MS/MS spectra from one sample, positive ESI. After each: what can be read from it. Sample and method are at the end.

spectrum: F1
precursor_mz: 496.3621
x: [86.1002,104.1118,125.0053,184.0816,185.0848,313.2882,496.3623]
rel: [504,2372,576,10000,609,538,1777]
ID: Unknown. Retention time: 6.5 min.

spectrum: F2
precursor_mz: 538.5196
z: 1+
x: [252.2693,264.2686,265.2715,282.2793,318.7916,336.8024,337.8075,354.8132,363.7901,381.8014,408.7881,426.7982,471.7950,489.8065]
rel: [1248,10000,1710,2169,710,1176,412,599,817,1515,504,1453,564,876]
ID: Head-group and chain ions give ceramide: Cer 18:1;O2/16:0, C34H67NO3, [M+H]+. Retention time: 10.9 min.
Annotated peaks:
  m/z 252.2693 C17H34N+
  m/z 264.2686 C18H34N+
  m/z 282.2793 C18H36NO+

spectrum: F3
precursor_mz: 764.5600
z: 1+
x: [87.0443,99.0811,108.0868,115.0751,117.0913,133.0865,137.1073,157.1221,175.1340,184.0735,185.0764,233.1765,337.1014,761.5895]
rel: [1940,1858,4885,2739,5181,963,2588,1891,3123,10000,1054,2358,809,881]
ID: ether phosphatidylcholine; PC O-36:6; C44H78NO7P; [M+H]+. Only the total of carbons and double bonds is known. Retention time: 9.7 min.
Annotated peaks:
  m/z 87.0443 C4H7O2+
  m/z 99.0811 C6H11O+
  m/z 115.0751 C6H11O2+
  m/z 117.0913 C6H13O2+
  m/z 157.1221 C9H17O2+
  m/z 175.1340 C9H19O3+
  m/z 184.0735 C5H15NO4P+
  m/z 233.1765 C12H25O4+

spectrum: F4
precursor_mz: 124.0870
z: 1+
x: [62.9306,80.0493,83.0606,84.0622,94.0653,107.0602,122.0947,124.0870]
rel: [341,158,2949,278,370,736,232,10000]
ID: Ion formula C6H10N3+; adduct and structure open. Estimated probability 1.00. Retention time: 12.2 min.
Annotated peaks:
  m/z 80.0493 C5H6N+ loss of CH4N2
  m/z 83.0606 C4H7N2+ loss of C2H3N
  m/z 107.0602 C6H7N2+ loss of NH3
  m/z 124.0870 C6H10N3+ (precursor)

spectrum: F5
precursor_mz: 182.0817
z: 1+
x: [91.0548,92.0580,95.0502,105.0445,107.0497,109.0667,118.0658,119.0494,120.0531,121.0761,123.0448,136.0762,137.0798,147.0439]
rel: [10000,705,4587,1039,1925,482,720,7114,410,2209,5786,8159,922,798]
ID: Level 2: Tyrosine | C9H11NO3 | [M+H]+ | NC(Cc1ccc(O)cc1)C(=O)O. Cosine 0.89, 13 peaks. Retention time: 0.4 min.
Annotated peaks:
  m/z 91.0548 C7H7+ benzyl/tropylium
  m/z 95.0502 C6H7O+ loss of C3H5NO2
  m/z 107.0497 C7H7O+ hydroxybenzyl
  m/z 109.0667 C7H9O+ loss of C2H3NO2
  m/z 118.0658 C8H8N+ loss of CH2O2 + H2O
  m/z 119.0494 C8H7O+ loss of CH5NO2
  m/z 123.0448 C7H7O2+ loss of C2H5NO
  m/z 136.0762 C8H10NO+ tyrosine immonium
  m/z 147.0439 C9H7O2+ loss of H2O + NH3

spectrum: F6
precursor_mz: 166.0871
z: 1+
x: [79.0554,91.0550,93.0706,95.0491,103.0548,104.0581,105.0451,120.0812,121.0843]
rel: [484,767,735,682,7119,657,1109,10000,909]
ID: [M+H]+ of Phenylalanine (C9H11NO2); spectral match. NC(Cc1ccccc1)C(=O)O Isomers are not excluded. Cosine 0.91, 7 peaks. Retention time: 0.5 min.
Annotated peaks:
  m/z 79.0554 C6H7+ loss of C3H5NO2
  m/z 91.0550 C7H7+ benzyl/tropylium
  m/z 93.0706 C7H9+ loss of C2H3NO2
  m/z 95.0491 C6H7O+ loss of C3H5NO
  m/z 103.0548 C8H7+ loss of CH5NO2
  m/z 120.0812 C8H10N+ phenylalanine immonium

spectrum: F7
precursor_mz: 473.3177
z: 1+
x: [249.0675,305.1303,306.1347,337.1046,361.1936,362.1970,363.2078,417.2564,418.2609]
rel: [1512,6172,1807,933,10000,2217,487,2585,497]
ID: C29H46O3P+; most likely C29H45O3P as [M+H]+. No structure assigned. Likely class: Benzene and substituted derivatives. Estimated probability 0.94. Retention time: 9.3 min.
Candidates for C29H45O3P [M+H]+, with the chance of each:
  0.25 CC(C)(C)c1ccc(OP(C)(=O)Oc2ccc(C(C)(C)C)cc2C(C)(C)C)c(C(C)(C)C)c1
  0.14 bis(2,4-ditert-butylphenyl) methyl phosphite, COP(Oc1ccc(C(C)(C)C)cc1C(C)(C)C)Oc1ccc(C(C)(C)C)cc1C(C)(C)C
  0.11 Cc1cc(C(C)(C)C)c(OP(O)Oc2ccc(C(C)(C)C)cc2C(C)(C)C)c(C(C)(C)C)c1
  0.50 none of these
Annotated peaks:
  m/z 305.1303 C17H22O3P+
  m/z 361.1936 C21H30O3P+
  m/z 363.2078 C21H32O3P+
  m/z 417.2564 C25H38O3P+ loss of C4H8

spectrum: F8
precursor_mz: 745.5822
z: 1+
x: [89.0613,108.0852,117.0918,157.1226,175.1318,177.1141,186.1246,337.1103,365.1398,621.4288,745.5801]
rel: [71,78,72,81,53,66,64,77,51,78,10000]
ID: C40H82NaO10+; most likely C40H82O10 as [M+Na]+. No structure assigned. This ion alone may not settle the call. Estimated probability 0.90. Retention time: 10.5 min.
Annotated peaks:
  m/z 117.0918 C6H13O2+
  m/z 157.1226 C9H17O2+
  m/z 175.1318 C9H19O3+
  m/z 745.5801 C40H82NaO10+ (precursor)

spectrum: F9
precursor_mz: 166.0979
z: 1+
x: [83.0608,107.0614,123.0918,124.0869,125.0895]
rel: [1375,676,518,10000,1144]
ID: C8H12N3O+; most likely C8H11N3O as [M+H]+. No structure assigned. Likely class: Organonitrogen compounds. Estimated probability 0.95. Retention time: 12.1 min.
Candidates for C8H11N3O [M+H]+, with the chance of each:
  0.05 N-(4,6-dimethylpyrimidin-2-yl)acetamide, CC(=O)Nc1nc(C)cc(C)n1
  0.05 N-(2,5-dimethylpyrimidin-4-yl)acetamide, CC(=O)Nc1nc(C)ncc1C (in silico)
  0.90 none of these
Annotated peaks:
  m/z 83.0608 C4H7N2+ loss of C4H5NO
  m/z 107.0614 C6H7N2+ loss of C2H5NO
  m/z 123.0918 C7H11N2+ loss of HNCO
  m/z 124.0869 C6H10N3+ loss of C2H2O

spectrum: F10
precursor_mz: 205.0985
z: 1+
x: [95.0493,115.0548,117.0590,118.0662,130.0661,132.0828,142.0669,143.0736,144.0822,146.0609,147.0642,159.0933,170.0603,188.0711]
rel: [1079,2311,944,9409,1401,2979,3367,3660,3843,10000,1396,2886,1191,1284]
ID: Tryptophan, C11H12N2O2, [M+H]+, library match (level 2). SMILES NC(Cc1c[nH]c2ccccc12)C(=O)O. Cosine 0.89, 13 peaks. Retention time: 0.9 min.
Annotated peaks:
  m/z 115.0548 C9H7+ loss of C2H6N2O2
  m/z 118.0662 C8H8N+ loss of C3H5NO2
  m/z 130.0661 C9H8N+ indolylmethyl (quinolinium)
  m/z 132.0828 C9H10N+ loss of C2H3NO2
  m/z 142.0669 C10H8N+ loss of CH5NO2
  m/z 144.0822 C10H10N+ loss of CH3NO2
  m/z 146.0609 C9H8NO+ loss of C2H5NO
  m/z 159.0933 C10H11N2+ tryptophan immonium
  m/z 170.0603 C11H8NO+ loss of H2O + NH3
  m/z 188.0711 C11H10NO2+ loss of NH3

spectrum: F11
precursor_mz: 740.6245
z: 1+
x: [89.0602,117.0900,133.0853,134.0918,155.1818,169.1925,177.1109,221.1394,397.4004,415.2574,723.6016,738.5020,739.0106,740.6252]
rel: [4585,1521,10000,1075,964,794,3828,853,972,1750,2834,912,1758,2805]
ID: C40H86NO10+; most likely C40H82O10 as [M+NH4]+. No structure assigned. Estimated probability 0.96. Retention time: 10.5 min.
Candidates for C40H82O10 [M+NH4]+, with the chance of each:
  0.12 CCCCCCCCCCCCCCCCCCCCCCOCCOCCOCCOCCOCCOCCOCCOCCOCCO (in silico)
  0.88 none of these
Annotated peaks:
  m/z 117.0900 C6H13O2+
  m/z 397.4004 C26H53O2+
  m/z 415.2574 C18H39O10+
  m/z 723.6016 C40H83O10+ loss of NH3
  m/z 740.6252 C40H86NO10+ (precursor)

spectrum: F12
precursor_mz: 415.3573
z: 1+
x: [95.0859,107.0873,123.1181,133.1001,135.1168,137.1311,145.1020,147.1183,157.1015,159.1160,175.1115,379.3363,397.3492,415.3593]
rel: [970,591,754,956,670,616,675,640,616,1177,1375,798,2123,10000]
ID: C28H47O2+; most likely C28H46O2 as [M+H]+. No structure assigned. Estimated probability 0.78. Retention time: 9.2 min.
Candidates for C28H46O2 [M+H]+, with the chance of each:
  0.37 CC(C)C(C)CCC(C)C1CCC2C3C(C=O)=C4CC(O)CCC4(C)C3CCC12C
  0.07 CC(C)C(C)CCC(C)C1CCC2C3C(=O)C(=O)C4CCCCC4(C)C3CCC12C
  0.03 7-Ketocampesterol, CC(C)C(C)CCC(C)C1CCC2C3C(=O)C=C4CC(O)CCC4(C)C3CCC12C
  0.53 none of these
Annotated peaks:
  m/z 95.0859 C7H11+
  m/z 107.0873 C8H11+
  m/z 123.1181 C9H15+
  m/z 133.1001 C10H13+
  m/z 135.1168 C10H15+
  m/z 137.1311 C10H17+
  m/z 145.1020 C11H13+
  m/z 147.1183 C11H15+
  m/z 157.1015 C12H13+
  m/z 159.1160 C12H15+
  m/z 175.1115 C12H15O+
  m/z 379.3363 C28H43+ loss of 2 H2O
  m/z 397.3492 C28H45O+ loss of H2O
  m/z 415.3593 C28H47O2+ (precursor)

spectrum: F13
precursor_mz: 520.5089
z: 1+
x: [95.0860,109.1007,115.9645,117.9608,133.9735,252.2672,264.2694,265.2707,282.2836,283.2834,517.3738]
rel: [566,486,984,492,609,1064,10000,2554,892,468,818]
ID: ceramide; Cer 18:1;O2/16:0; C34H67NO3; [M+H-H2O]+. Retention time: 10.9 min.
Annotated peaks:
  m/z 95.0860 C7H11+
  m/z 109.1007 C8H13+
  m/z 252.2672 C17H34N+
  m/z 264.2694 C18H34N+

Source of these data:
Source: Homo sapiens
MS platform: maXis
Preparation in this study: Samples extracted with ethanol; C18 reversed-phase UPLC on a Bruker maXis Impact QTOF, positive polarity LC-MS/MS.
Material: oral cavity swab
Clinical group: healthy late preterm infant
Method: C18 RP-UPLC maXis Impact positive mode
Tags: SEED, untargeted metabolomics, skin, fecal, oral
